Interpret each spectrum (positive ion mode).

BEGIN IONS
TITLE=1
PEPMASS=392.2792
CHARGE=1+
95.085 8 C7H11+
107.086 8 C8H11+
110.097 15 C7H12N+
149.023 12 C8H5O3+
150.027 8
208.170 26 C13H22NO+
330.280 7 C22H36NO+ (CH2O3 lost)
356.259 26 C23H34NO2+ (2 H2O lost)
374.269 100 C23H36NO3+ (H2O lost)
392.281 39 precursor
END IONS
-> The ion is C23H38NO4+. Confidence 1.00. It comes off at 9.4 min.

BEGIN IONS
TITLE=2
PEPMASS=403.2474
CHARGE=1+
93.070 28 C7H9+
95.085 46 C7H11+
105.070 26 C8H9+
107.086 35 C8H11+
109.101 29 C8H13+
119.086 30 C9H11+
121.101 25
133.101 55
385.239 28
403.248 100 precursor
END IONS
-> The ion is C24H35O5+. Confidence 1.00. It comes off at 9.6 min.

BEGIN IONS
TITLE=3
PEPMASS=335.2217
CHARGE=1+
95.086 59 C7H11+
107.086 48 C8H11+
109.101 52 C8H13+
119.086 45 C9H11+
133.101 45
159.117 42 C12H15+
299.200 42 C20H27O2+ (2 H2O lost)
317.175 41
317.211 58 C20H29O3+ (H2O lost)
335.221 100 precursor
END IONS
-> The ion is C20H31O4+. Confidence 1.00. It comes off at 9.3 min.

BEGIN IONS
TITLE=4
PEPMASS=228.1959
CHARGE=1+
81.070 40 C6H9+
83.086 36 C6H11+
95.086 100 C7H11+
97.101 28 C7H13+
109.101 65 C8H13+
119.086 19 C9H11+
133.101 23
175.148 71 C13H19+ (2 H2O + NH3 lost)
193.159 30 C13H21O+ (H2O + NH3 lost)
228.196 13 precursor
END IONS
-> The ion is C13H26NO2+. Likely class: Fatty Acyls. Confidence 1.00. It comes off at 9.4 min.

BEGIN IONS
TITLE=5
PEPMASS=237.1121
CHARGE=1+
111.044 26 C6H7O2+
121.101 9
153.055 23 C8H9O3+ (C5H8O lost)
159.117 9 C12H15+ (CH2O4 lost)
163.112 11 C11H15O+ (C2H2O3 lost)
177.128 9
181.122 14 C11H17O2+ (C2O2 lost)
191.107 21 C12H15O2+ (CH2O2 lost)
209.117 100 C12H17O3+ (CO lost)
237.112 18 precursor
END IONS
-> The ion is C13H17O4+. Confidence 0.99. It comes off at 9.2 min.

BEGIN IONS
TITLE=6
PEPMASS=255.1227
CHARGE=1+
111.044 9 C6H7O2+
125.060 3
147.117 4 C11H15+
153.055 14 C8H9O3+
181.050 4
181.122 6 C11H17O2+ (C2H2O3 lost)
191.107 9 C12H15O2+ (CH2O2 + H2O lost)
195.138 4
209.117 100 C12H17O3+ (CH2O2 lost)
237.112 26 C13H17O4+ (H2O lost)
END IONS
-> The ion is C13H19O5+. Confidence 1.00. It comes off at 9.2 min.

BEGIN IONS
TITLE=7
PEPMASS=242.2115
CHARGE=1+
81.070 16 C6H9+
83.086 11 C6H11+
93.070 8 C7H9+
95.086 26 C7H11+
109.101 18 C8H13+
133.101 9
175.148 13 C13H19+ (CH9NO2 lost)
210.186 29 C13H24NO+ (CH4O lost)
225.185 9 C14H25O2+ (NH3 lost)
242.212 100 precursor
END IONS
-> The ion is C14H28NO2+. Confidence 1.00. It comes off at 9.4 min.

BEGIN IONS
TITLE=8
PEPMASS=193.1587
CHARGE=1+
81.070 31 C6H9+
93.070 25 C7H9+
95.086 45 C7H11+ (C6H10O lost)
107.086 23 C8H11+ (C5H10O lost)
109.101 27 C8H13+ (C5H8O lost)
119.086 40 C9H11+ (C4H10O lost)
133.101 42
147.117 26 C11H15+ (C2H6O lost)
175.148 98 C13H19+ (H2O lost)
193.159 100 precursor
END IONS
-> The ion is C13H21O+. Possibly formed in the source. Confidence 1.00. It comes off at 9.4 min.

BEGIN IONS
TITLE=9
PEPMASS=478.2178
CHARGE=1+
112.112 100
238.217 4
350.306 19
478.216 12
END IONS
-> No confident match or formula. It comes off at 9.3 min.

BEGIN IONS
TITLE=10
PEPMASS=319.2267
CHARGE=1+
81.070 46 C6H9+
95.086 39 C7H11+
107.086 35 C8H11+
121.101 41
123.117 39 C9H15+
151.112 100 C10H15O+
173.133 42 C13H17+
301.180 49
301.217 87 C20H29O2+ (H2O lost)
319.227 83 precursor
END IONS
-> The ion is C20H31O3+. Confidence 1.00. It comes off at 9.5 min.

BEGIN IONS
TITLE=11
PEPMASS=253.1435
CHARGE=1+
81.071 11 C6H9+
95.086 10 C7H11+
105.034 12 C7H5O+
137.060 11 C8H9O2+
163.075 14 C10H11O2+ (C4H10O2 lost)
179.107 13 C11H15O2+ (C3H6O2 lost)
207.101 17 C12H15O3+ (C2H6O lost)
225.149 87 C13H21O3+ (CO lost)
235.169 9
253.143 100 precursor
END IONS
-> The ion is C14H21O4+. Confidence 0.97. It comes off at 9.5 min.

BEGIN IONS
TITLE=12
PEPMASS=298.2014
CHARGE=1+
98.060 2 C5H8NO+
99.081 4 C6H11O+
150.091 3 C9H12NO+
152.071 26 C8H10NO2+
168.102 44 C9H14NO2+
170.081 12 C8H12NO3+
179.143 22 C12H19O+
248.166 2 C15H22NO2+ (CH6O2 lost)
266.175 27 C15H24NO3+ (CH4O lost)
298.202 100 precursor
END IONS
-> The ion is C16H28NO4+. Confidence 0.99. It comes off at 9.3 min.

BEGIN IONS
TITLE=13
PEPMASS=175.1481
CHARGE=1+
81.070 12 C6H9+ (C7H10 lost)
91.054 16 C7H7+ (C6H12 lost)
93.070 13 C7H9+ (C6H10 lost)
95.086 13 C7H11+ (C6H8 lost)
105.070 20 C8H9+ (C5H10 lost)
107.086 8 C8H11+ (C5H8 lost)
119.086 38 C9H11+ (C4H8 lost)
133.101 40
147.117 21 C11H15+ (C2H4 lost)
175.148 100 precursor
END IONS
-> The ion is C13H19+. Confidence 1.00. It comes off at 9.4 min.
Structure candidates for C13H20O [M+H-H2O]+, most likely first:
0.12 2,5,5-trimethyl-1,3,6,7-tetrahydronaphthalen-2-ol, CC1(O)CC=C2C(=CCCC2(C)C)C1
0.03 CC1=CC2=CC(O)CC(C)(C)C2CC1 (in silico)
0.85 none of these

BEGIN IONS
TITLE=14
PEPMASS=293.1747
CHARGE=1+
109.101 22 C8H13+
119.086 19 C9H11+
121.101 17
159.117 18 C12H15+
181.050 29 C9H9O4+
191.107 26 C12H15O2+
209.117 79 C12H17O3+ (C5H8O lost)
237.112 100 C13H17O4+ (C4H8 lost)
275.201 67
293.175 24 precursor
END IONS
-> The ion is C17H25O4+. Confidence 1.00. It comes off at 9.3 min.

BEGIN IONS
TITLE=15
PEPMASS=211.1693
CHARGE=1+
81.070 51 C6H9+
83.086 39 C6H11+
93.070 28 C7H9+
95.086 100 C7H11+
97.101 32 C7H13+
109.101 62 C8H13+
119.086 41
133.101 45
175.148 89 C13H19+ (2 H2O lost)
193.159 34 C13H21O+ (H2O lost)
END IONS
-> Level 3: related to the [M+H-H2O]+ ion of 3-hydroxylauric acid, CCCCCCCCCC(O)CC(=O)O, with +C (+12.0000 Da). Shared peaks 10, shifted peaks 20. That gives C13H23O2+. Treat the relationship as a lead only. It comes off at 9.4 min.

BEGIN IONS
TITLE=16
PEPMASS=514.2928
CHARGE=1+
93.070 12 C7H9+
112.112 100 C7H14N+
126.128 16 C8H16N+
164.144 16 C11H18N+
171.138 27 C10H19O2+
184.073 78 C5H15NO4P+
398.306 57
416.316 20 C26H42NO3+ (H3PO4 lost)
496.283 92 C26H43NO6P+ (H2O lost)
514.293 52 precursor
END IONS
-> Lipid: LPC 18:5 (C26H44NO7P, [M+H]+). It comes off at 9.3 min.

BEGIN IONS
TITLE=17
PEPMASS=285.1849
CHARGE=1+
95.086 21 C7H11+
119.085 15 C9H11+
157.102 15 C12H13+
183.117 30 C14H15+
197.132 25 C15H17+ (C4H8O2 lost)
211.148 21 C16H19+ (C3H6O2 lost)
229.122 16 C15H17O2+ (C4H8 lost)
239.179 29 C18H23+ (CH2O2 lost)
267.174 15 C19H23O+ (H2O lost)
285.185 100 precursor
END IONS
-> The ion is C19H25O2+. Confidence 1.00. It comes off at 9.5 min.

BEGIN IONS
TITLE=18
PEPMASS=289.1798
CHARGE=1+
97.065 23 C6H9O+
109.065 26 C7H9O+
119.086 22 C9H11+
145.101 22
159.117 24 C12H15+
171.117 23 C13H15+
211.148 24 C16H19+ (C2H6O3 lost)
243.175 20 C17H23O+ (CH2O2 lost)
271.169 52 C18H23O2+ (H2O lost)
289.180 100 precursor
END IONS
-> The ion is C18H25O3+. Confidence 0.99. It comes off at 9.2 min.
Structure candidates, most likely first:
0.06 CC12CCC3C(CCC4=CC(=O)CC43C)C1CCC(=O)O2 as [M+H]+
0.04 CC12CCC3C(CCC4(O)OC(=O)CCC34C)C1CCC2=O as [M+H-H2O]+
0.04 CC(=O)C=CC=C(C)C=CC1=C(C)C(=O)C(O)CC1(C)C as [M+H]+
0.03 CC12CCC3C(CCC45CC(=O)CCC34O5)C1CCC2=O as [M+H]+
0.83 none of these

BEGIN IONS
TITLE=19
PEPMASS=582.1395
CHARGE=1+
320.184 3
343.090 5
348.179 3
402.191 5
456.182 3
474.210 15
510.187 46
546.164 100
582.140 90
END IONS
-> No annotation. It comes off at 9.5 min.

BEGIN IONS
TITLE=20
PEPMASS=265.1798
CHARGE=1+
95.086 23 C7H11+
145.101 32
149.096 22 C10H13O+
159.117 29 C12H15+
189.127 24 C13H17O+ (C3H8O2 lost)
201.164 23 C15H21+ (CH2O2 + H2O lost)
219.174 60 C15H23O+ (CH2O2 lost)
229.159 53 C16H21O+ (2 H2O lost)
247.170 100 C16H23O2+ (H2O lost)
265.180 42 precursor
END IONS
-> C16H25O3+; most likely C16H24O3 as [M+H]+. No structure assigned. Confidence 0.90. It comes off at 9.4 min.

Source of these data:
Source given for the study: environmental samples
Instrument: Q Exactive
Extract: solid phase extraction (PPL), methanol
Method: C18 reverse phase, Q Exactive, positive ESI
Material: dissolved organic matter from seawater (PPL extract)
Dataset: Lab ETNP 2017 and 2018
Tags: DOM, marine metabolomes
